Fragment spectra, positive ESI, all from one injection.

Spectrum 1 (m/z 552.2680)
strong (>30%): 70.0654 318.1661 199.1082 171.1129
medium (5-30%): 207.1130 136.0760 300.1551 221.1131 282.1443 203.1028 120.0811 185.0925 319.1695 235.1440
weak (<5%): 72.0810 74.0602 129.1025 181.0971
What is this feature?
C25H38N5O9+; most likely C25H37N5O9 as [M+H]+. No structure assigned. It comes off at 138 s.
Chance of each structure for C25H37N5O9 [M+H]+: CC(O)C(NC(=O)C(NC(=O)C1CCCN1C(=O)C(Cc1ccccc1)NC(=O)C(N)CO)C(C)O)C(=O)O (in silico) 20% | other 80%

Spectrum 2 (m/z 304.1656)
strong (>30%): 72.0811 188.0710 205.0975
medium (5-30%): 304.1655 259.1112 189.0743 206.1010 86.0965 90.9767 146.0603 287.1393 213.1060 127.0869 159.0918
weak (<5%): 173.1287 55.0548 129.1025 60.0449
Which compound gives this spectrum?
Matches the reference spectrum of Val-trp. Formula C16H21N3O3, ion [M+H]+, structure CC(C)C(N)C(=O)NC(Cc1c[nH]c2ccccc12)C(=O)O. It comes off at 142 s.

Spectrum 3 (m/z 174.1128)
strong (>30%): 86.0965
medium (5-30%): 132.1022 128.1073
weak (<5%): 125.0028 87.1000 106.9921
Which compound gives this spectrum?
Neutral formula C8H15NO3 ([M+H]+); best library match N-acetyl-l-leucine, SMILES CC(=O)NC(CC(C)C)C(=O)O. Alternative with the same formula: N-Acetyl-D-allo-isoleucine (CCC(C)C(NC(C)=O)C(=O)O). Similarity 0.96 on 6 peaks. It comes off at 145 s.

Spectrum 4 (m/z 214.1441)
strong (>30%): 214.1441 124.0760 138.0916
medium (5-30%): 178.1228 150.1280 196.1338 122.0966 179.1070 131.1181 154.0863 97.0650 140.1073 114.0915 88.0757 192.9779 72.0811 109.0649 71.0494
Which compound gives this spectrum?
Composition C11H20NO3+; not identified further. It comes off at 146 s.

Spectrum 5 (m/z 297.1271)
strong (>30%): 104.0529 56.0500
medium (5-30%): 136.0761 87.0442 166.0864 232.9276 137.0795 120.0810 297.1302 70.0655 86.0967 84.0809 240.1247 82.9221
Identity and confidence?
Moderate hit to H-Met-Phe-OH, CSCCC(N)C(=O)NC(Cc1ccccc1)C(=O)O; C14H20N2O3S as [M+H]+. The formula is firmer than the structure. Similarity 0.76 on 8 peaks. It comes off at 147 s.

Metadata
Species: Homo sapiens
Instrument: Q Exactive
Preparation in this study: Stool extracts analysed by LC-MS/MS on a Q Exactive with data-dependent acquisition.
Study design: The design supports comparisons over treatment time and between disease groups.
Clinical group: inflammatory bowel disease
Time: week 3
Material: feces
Title: Untargeted Metabolomics Samples UCSD
Accession: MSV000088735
